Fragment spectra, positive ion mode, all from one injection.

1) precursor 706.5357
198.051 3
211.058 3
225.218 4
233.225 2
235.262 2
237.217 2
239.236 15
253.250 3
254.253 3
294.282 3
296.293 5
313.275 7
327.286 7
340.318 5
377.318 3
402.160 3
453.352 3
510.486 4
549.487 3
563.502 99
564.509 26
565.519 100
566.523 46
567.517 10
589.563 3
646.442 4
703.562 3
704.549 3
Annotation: Lipid: PE 33:0 (C38H76NO8P, [M+H]+). Observed at 9.1 min.
Peaks: m/z 565.519 C36H69O4+ loss of C2H8NO4P | m/z 564.509 C32H71NO4P+ loss of C6H6O4 | m/z 563.502 C36H67O4+ loss of C2H10NO4P | m/z 239.236 C16H31O+

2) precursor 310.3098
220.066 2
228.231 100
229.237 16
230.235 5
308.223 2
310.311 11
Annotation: Likely formula C20H39NO ([M+H]+, ion C20H40NO+). Observed at 8.5 min.
Ranked candidates for C20H39NO [M+H]+: N-cyclohexyltetradecanamide, CCCCCCCCCCCCCC(=O)NC1CCCCC1 46% | none of these 54%
Peaks: m/z 310.311 C20H40NO+ (precursor) | m/z 228.231 C14H30NO+ loss of C6H10

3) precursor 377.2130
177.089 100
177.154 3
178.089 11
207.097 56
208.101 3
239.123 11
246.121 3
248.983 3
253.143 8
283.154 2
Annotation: [M+H]+ of C14H28N6O6; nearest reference COCN(COC)c1nc(N(CO)COC)nc(N(COC)COC)n1, or a close isomer. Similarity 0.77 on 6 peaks. Observed at 3.9 min.
Peaks: m/z 239.123 C8H19N2O6+ loss of C6H10N4 | m/z 207.097 C7H15N2O5+ loss of C7H14N4O | m/z 177.089 C7H9N6+

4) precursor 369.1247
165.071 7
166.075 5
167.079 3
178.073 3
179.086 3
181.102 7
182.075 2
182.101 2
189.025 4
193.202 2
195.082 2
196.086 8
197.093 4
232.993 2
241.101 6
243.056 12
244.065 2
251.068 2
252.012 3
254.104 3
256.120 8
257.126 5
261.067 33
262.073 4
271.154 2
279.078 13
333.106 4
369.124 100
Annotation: Likely formula C21H21O4P ([M+H]+, ion C21H22O4P+). Likely class: Organic phosphoric acids and derivatives. Observed at 7.4 min.
Ranked candidates for C21H21O4P [M+H]+: Tris(4-methylphenyl) phosphate, Cc1ccc(OP(=O)(Oc2ccc(C)cc2)Oc2ccc(C)cc2)cc1 23% | Tri-o-tolyl phosphate, Cc1ccccc1OP(=O)(Oc1ccccc1C)Oc1ccccc1C 13% | Tri-m-Tolyl Phosphate, Cc1cccc(OP(=O)(Oc2cccc(C)c2)Oc2cccc(C)c2)c1 12% | none of these 52%
Peaks: m/z 369.124 C21H22O4P+ (precursor) | m/z 279.078 C14H16O4P+ loss of C7H6 | m/z 261.067 C14H14O3P+ loss of C7H8O | m/z 241.101 C19H13+ loss of C2H9O4P | m/z 179.086 C14H11+ loss of C7H11O4P

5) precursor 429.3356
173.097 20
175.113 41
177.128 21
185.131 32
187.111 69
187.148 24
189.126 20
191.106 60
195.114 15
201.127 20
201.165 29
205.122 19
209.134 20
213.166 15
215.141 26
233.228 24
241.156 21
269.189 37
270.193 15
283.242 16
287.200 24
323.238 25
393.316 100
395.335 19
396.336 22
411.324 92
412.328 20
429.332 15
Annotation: Likely formula C28H44O3 ([M+H]+, ion C28H45O3+). Observed at 8.9 min.
Peaks: m/z 429.332 C28H45O3+ (precursor) | m/z 411.324 C28H43O2+ loss of H2O | m/z 393.316 C28H41O+ loss of 2 H2O | m/z 287.200 C19H27O2+ loss of C9H18O | m/z 283.242 C21H31+ loss of C7H14O3 | m/z 269.189 C19H25O+ loss of C9H20O2 | m/z 205.122 C13H17O2+ | m/z 201.165 C15H21+ | m/z 201.127 C14H17O+ | m/z 191.106 C12H15O2+ | m/z 189.126 C13H17O+ | m/z 187.148 C14H19+ | m/z 187.111 C13H15O+ | m/z 185.131 C14H17+ | m/z 177.128 C12H17O+

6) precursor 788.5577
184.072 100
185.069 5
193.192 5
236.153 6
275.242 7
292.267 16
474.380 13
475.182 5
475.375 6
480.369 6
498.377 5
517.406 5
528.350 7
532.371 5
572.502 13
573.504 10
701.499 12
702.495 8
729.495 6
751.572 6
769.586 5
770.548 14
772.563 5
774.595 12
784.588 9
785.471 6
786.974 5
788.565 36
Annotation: ether phosphatidylcholine; PC O-38:8; C46H78NO7P; [M+H]+. Observed at 8.6 min.
Peaks: m/z 788.565 C46H79NO7P+ (precursor) | m/z 770.548 C46H77NO6P+ loss of H2O | m/z 573.504 C41H65O+ | m/z 572.502 C37H66NO3+ | m/z 517.406 C36H53O2+ | m/z 475.375 C30H51O4+ | m/z 184.072 C5H15NO4P+

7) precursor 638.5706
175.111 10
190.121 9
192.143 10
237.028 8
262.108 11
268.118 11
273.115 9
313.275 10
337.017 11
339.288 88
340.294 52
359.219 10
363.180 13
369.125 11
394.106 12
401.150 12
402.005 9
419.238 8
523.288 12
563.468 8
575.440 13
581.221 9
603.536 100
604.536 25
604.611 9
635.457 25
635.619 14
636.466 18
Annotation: [M+NH4]+ of DG 18:1_18:1, C39H72O5 (rule-based lipid annotation). Observed at 9.8 min.
Peaks: m/z 603.536 C39H71O4+ loss of H2O + NH3 | m/z 339.288 C21H39O3+ | m/z 313.275 C19H37O3+ | m/z 175.111 C12H15O+

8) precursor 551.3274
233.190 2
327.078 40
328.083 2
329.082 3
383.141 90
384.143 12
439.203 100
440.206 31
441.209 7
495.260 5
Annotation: Likely formula C34H47O4P ([M+H]+, ion C34H48O4P+). Likely class: Organic phosphoric acids and derivatives. Observed at 9.9 min.
Ranked candidates for C34H47O4P [M+H]+: bis(2,4-ditert-butylphenyl) phenyl phosphate, CC(C)(C)c1ccc(OP(=O)(Oc2ccccc2)Oc2ccc(C(C)(C)C)cc2C(C)(C)C)c(C(C)(C)C)c1 21% | CC(C)(C)c1ccc(OP(=O)(Oc2ccc(C(C)(C)C)cc2)Oc2ccc(C(C)(C)C)cc2C(C)(C)C)cc1 (in silico) 3% | none of these 76%
Peaks: m/z 439.203 C26H32O4P+ loss of C8H16 | m/z 383.141 C22H24O4P+ loss of C12H24 | m/z 327.078 C18H16O4P+

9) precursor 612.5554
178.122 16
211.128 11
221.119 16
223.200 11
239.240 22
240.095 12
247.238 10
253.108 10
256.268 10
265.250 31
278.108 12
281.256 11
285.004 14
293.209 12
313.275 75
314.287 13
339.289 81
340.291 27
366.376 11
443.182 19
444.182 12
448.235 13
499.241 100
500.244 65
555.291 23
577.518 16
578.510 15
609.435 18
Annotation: DG 16:0_18:1, C37H70O5, [M+NH4]+; diacylglycerol by its class-specific fragments. Observed at 10.1 min.
Peaks: m/z 577.518 C37H69O4+ loss of H2O + NH3 | m/z 339.289 C21H39O3+ | m/z 313.275 C19H37O3+ | m/z 178.122 C11H16NO+

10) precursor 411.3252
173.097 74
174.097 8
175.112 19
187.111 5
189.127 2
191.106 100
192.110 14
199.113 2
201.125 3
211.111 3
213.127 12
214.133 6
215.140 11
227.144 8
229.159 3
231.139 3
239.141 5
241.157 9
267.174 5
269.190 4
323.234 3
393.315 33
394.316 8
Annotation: Composition C28H43O2+; not identified further. Likely class: Steroids and steroid derivatives. Observed at 8.5 min.
Peaks: m/z 393.315 C28H41O+ loss of H2O | m/z 267.174 C19H23O+ loss of C9H20O | m/z 227.144 C16H19O+ loss of C12H24O | m/z 213.127 C15H17O+ loss of C13H26O | m/z 191.106 C12H15O2+ | m/z 187.111 C13H15O+ | m/z 175.112 C12H15O+ | m/z 173.097 C12H13O+

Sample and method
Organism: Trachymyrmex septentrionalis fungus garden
MS platform: maXis
Sample: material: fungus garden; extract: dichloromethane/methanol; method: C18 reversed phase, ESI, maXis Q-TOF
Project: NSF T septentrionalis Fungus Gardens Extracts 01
